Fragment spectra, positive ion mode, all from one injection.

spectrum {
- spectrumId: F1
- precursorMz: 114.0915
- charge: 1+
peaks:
55.0181(3)[C3H3O+] 55.0544(4)[C4H7+]
67.0545(3)[C5H7+] 68.0496(1)[C4H6N+]
69.0703(13)[C5H9+] 70.0654(1)[C4H8N+]
72.0810(1)[C4H10N+] 79.0546(13)[C6H7+]
91.0376(1) 96.0813(7)[C6H10N+]
97.0651(2)[C6H9O+] 114.0918(100)[C6H12NO+ (precursor)]
}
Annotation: Ion formula C6H12NO+; adduct and structure open. Estimated probability 1.00. Elutes at 12.7 min. Energy setting: 35.

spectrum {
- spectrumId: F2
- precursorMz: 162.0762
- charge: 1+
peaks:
70.0655(11)[C4H8N+] 73.0288(100)[C3H5O2+]
116.0711(26)[C5H10NO2+] 162.0763(4)[C6H12NO4+ (precursor)]
}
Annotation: Ion formula C6H12NO4+; adduct and structure open. Estimated probability 0.99. Elutes at 12.7 min. Energy setting: 35.

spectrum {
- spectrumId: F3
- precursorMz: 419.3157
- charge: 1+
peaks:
57.0702(28)[C4H9+] 66.9904(4)
71.0859(47)[C5H11+] 79.9138(3)
85.1016(31)[C6H13+] 144.1815(4)
149.0238(100)[C8H5O3+] 151.8186(3)
167.0348(5)[C8H7O4+] 300.8207(4)
322.6675(4)
}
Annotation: Formula C26H42O4 ([M+H]+), rings plus double bonds: 6. No structure assigned. Elutes at 12.7 min. Energy setting: 35.

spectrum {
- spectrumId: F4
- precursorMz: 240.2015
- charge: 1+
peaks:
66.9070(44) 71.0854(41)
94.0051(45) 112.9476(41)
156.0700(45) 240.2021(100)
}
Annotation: No confident match or formula. Elutes at 12.8 min. Energy setting: 35.

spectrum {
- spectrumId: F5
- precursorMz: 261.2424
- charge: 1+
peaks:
57.0702(39)[C4H9+] 59.0495(100)[C3H7O+]
71.0859(33)[C5H11+] 85.1016(22)[C6H13+]
103.0758(35)[C5H11O2+]
}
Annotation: Ion C15H33O3+, likely [M+H]+ of C15H32O3; structure open. Likely class: Organooxygen compounds. Estimated probability 0.97. Elutes at 12.8 min. Energy setting: 35.
Candidates for C15H32O3 [M+H]+, with the chance of each: 1-[2-(2-methoxyethoxy)ethoxy]decane, CCCCCCCCCCOCCOCCOC (0.45); none of these (0.55)

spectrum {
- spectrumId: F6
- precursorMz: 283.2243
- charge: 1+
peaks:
55.0546(4)[C4H7+] 57.0701(8)[C4H9+]
63.9860(3) 67.0013(4)
69.0701(7)[C5H9+] 72.9707(3)
81.0701(4)[C6H9+] 83.0859(3)[C6H11+]
114.9620(4) 134.0966(4)
178.9427(3) 180.8761(3)
283.2253(100)[C15H32NaO3+ (precursor)]
}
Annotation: Ion C15H32NaO3+, likely [M+Na]+ of C15H32O3; structure open. Another ion of the same compound would help confirm this. Estimated probability 0.90. Elutes at 12.8 min. Energy setting: 35.

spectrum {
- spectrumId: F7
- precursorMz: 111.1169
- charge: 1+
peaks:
55.0180(32) 55.0544(77)[C4H7+]
61.0008(31) 69.0701(100)[C5H9+]
77.0109(30) 86.9072(28)
95.0493(40)
}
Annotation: Ion formula C8H15+; adduct and structure open. Estimated probability 1.00. Elutes at 12.8 min. Energy setting: 35.

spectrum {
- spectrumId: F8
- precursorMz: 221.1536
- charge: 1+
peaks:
55.0544(42)[C4H7+] 57.0702(100)[C4H9+]
59.0494(13)[C3H7O+] 67.0546(62)[C5H7+]
69.0701(34)[C5H9+] 81.0701(47)[C6H9+]
83.0494(11)[C5H7O+] 83.0857(41)[C6H11+]
91.0545(32)[C7H7+] 93.0700(24)[C7H9+]
95.0859(19)[C7H11+] 105.0704(22)[C8H9+]
107.0859(49)[C8H11+] 109.0651(21)[C7H9O+]
109.1016(96)[C8H13+] 111.0809(67)[C7H11O+]
119.0858(38)[C9H11+] 121.0650(39)[C8H9O+]
121.1015(16)[C9H13+] 123.0807(26)[C8H11O+]
123.1174(13)[C9H15+] 133.1015(40)[C10H13+]
134.1093(18)[C10H14+•] 135.0807(29)[C9H11O+]
135.1173(19)[C10H15+] 137.0964(72)[C9H13O+]
147.0809(10)[C10H11O+] 147.1172(21)[C11H15+]
151.1124(16)[C10H15O+] 153.0914(38)[C9H13O2+]
161.0963(14)[C11H13O+] 165.0913(41)[C10H13O2+]
175.1487(37)[C13H19+] 193.1595(95)[C13H21O+]
221.1543(35)[C14H21O2+ (precursor)]
}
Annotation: Ion formula C14H21O2+; adduct and structure open. Estimated probability 1.00. Elutes at 12.8 min. Energy setting: 35.

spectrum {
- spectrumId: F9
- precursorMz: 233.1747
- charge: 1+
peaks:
57.0338(100)[C3H5O+] 59.0495(33)[C3H7O+]
64.0097(4) 70.0922(4)
84.9600(4) 113.8595(4)
115.0758(7)[C6H11O2+] 170.8089(5)
}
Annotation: Ion formula C12H25O4+; adduct and structure open. Estimated probability 0.98. Elutes at 12.8 min. Energy setting: 35.
Candidates, with the chance of each: C=CCOCC(C)OCC(C)OCC(C)O as [M+H]+ (0.05); Tetrapropylene glycol, CC(O)COC(C)COC(C)COC(C)CO as [M+H-H2O]+ (0.05); none of these (0.90)

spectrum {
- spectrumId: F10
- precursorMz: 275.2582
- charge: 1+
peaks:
57.0702(43)[C4H9+] 59.0495(100)[C3H7O+]
69.0701(3) 71.0859(45)[C5H11+]
85.1016(32)[C6H13+] 117.0914(5)[C6H13O2+]
}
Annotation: Ion C16H35O3+, likely [M+H]+ of C16H34O3; structure open. Estimated probability 0.99. Elutes at 12.8 min. Energy setting: 35.
Candidates for C16H34O3 [M+H]+, with the chance of each: 1-(1-decoxypropan-2-yloxy)propan-2-ol, CCCCCCCCCCOCC(C)OCC(C)O (0.11); CC(C)CCCC(C)CCOCC(C)OCC(C)O (in silico) (0.08); none of these (0.81)

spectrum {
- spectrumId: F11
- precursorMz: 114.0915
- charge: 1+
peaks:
55.0180(3)[C3H3O+] 55.0546(6)[C4H7+]
67.0545(2)[C5H7+] 69.0703(14)[C5H9+]
72.0811(3)[C4H10N+] 79.0547(13)[C6H7+]
95.0494(3) 96.0810(5)[C6H10N+]
97.0651(2)[C6H9O+] 114.0918(100)[C6H12NO+ (precursor)]
}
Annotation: Ion formula C6H12NO+; adduct and structure open. Estimated probability 1.00. Elutes at 12.8 min. Energy setting: 35.

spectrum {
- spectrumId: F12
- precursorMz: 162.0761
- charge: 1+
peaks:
70.0655(10)[C4H8N+] 73.0288(100)[C3H5O2+]
116.0711(23)[C5H10NO2+]
}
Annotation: Ion formula C6H12NO4+; adduct and structure open. Estimated probability 0.99. Elutes at 12.8 min. Energy setting: 35.

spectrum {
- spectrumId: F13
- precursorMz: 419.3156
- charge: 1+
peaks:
57.0702(35)[C4H9+] 71.0859(60)[C5H11+]
80.9482(4) 85.1016(33)[C6H13+]
96.9224(4) 149.0238(100)[C8H5O3+]
243.9374(4) 370.9095(5)
}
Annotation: Best formula C26H42O4 as [M+H]+; not identified further. Elutes at 12.8 min. Energy setting: 35.

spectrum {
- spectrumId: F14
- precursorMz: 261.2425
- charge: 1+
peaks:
57.0702(33)[C4H9+] 59.0495(100)[C3H7O+]
71.0859(31)[C5H11+] 85.1016(19)[C6H13+]
103.0758(30)[C5H11O2+]
}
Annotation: Ion C15H33O3+, likely [M+H]+ of C15H32O3; structure open. Likely class: Organooxygen compounds. Estimated probability 0.97. Elutes at 12.9 min. Energy setting: 35.
Candidates for C15H32O3 [M+H]+, with the chance of each: 1-[2-(2-methoxyethoxy)ethoxy]decane, CCCCCCCCCCOCCOCCOC (0.45); none of these (0.55)

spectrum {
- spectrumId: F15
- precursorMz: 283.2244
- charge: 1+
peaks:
53.9186(4) 55.0546(4)[C4H7+]
57.0701(9)[C4H9+] 69.0701(8)[C5H9+]
95.0856(5)[C7H11+] 97.1015(5)[C7H13+]
123.1177(4)[C9H15+] 283.2254(100)[C15H32NaO3+ (precursor)]
}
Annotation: Ion C15H32NaO3+, likely [M+Na]+ of C15H32O3; structure open. Likely class: Organooxygen compounds. Another ion of the same compound would help confirm this. Estimated probability 0.90. Elutes at 12.9 min. Energy setting: 35.

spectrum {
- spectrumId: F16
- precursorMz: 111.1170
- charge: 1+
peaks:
55.0545(88)[C4H7+] 69.0701(100)[C5H9+]
76.9975(32) 93.0703(51)
}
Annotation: Ion formula C8H15+; adduct and structure open. Estimated probability 1.00. Elutes at 12.9 min. Energy setting: 35.

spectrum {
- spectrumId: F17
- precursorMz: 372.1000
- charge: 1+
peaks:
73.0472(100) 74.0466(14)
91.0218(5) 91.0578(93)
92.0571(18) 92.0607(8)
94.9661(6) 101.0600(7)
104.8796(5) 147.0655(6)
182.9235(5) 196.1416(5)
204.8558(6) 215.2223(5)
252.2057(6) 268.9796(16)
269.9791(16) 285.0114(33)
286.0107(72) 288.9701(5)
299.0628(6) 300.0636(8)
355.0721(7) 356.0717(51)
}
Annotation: Unassigned. Elutes at 12.9 min. Energy setting: 35.

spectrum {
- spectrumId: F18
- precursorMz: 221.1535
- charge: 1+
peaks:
55.0544(44)[C4H7+] 55.9856(9)
57.0703(100)[C4H9+] 59.0495(15)[C3H7O+]
67.0544(39)[C5H7+] 69.0701(45)[C5H9+]
81.0703(48)[C6H9+] 83.0858(32)[C6H11+]
91.0546(23)[C7H7+] 93.0702(21)[C7H9+]
95.0493(15)[C6H7O+] 95.0860(19)[C7H11+]
105.0702(32)[C8H9+] 107.0495(12)[C7H7O+]
107.0858(44)[C8H11+] 109.0652(20)[C7H9O+]
109.1017(74)[C8H13+] 111.0810(69)[C7H11O+]
119.0856(30)[C9H11+] 121.0654(47)[C8H9O+]
121.1013(23)[C9H13+] 123.0806(13)[C8H11O+]
123.1171(13)[C9H15+] 133.1015(29)[C10H13+]
135.0808(30)[C9H11O+] 137.0964(66)[C9H13O+]
147.1171(20)[C11H15+] 151.1121(18)[C10H15O+]
153.0914(42)[C9H13O2+] 165.0913(44)[C10H13O2+]
175.1487(46)[C13H19+] 188.9163(11)
193.1592(84)[C13H21O+] 203.1436(13)[C14H19O+]
214.2407(11) 221.1540(25)[C14H21O2+ (precursor)]
}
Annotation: Ion formula C14H21O2+; adduct and structure open. Estimated probability 1.00. Elutes at 12.9 min. Energy setting: 35.

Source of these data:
Source: Vibrio cholerae
Mass spectrometer: Thermo Fusion Orbitrap
This injection: method: rp pos; strain: N16961 background; material: bacterial cells; factor: mutanat; sample source: Bacterial origin
Title: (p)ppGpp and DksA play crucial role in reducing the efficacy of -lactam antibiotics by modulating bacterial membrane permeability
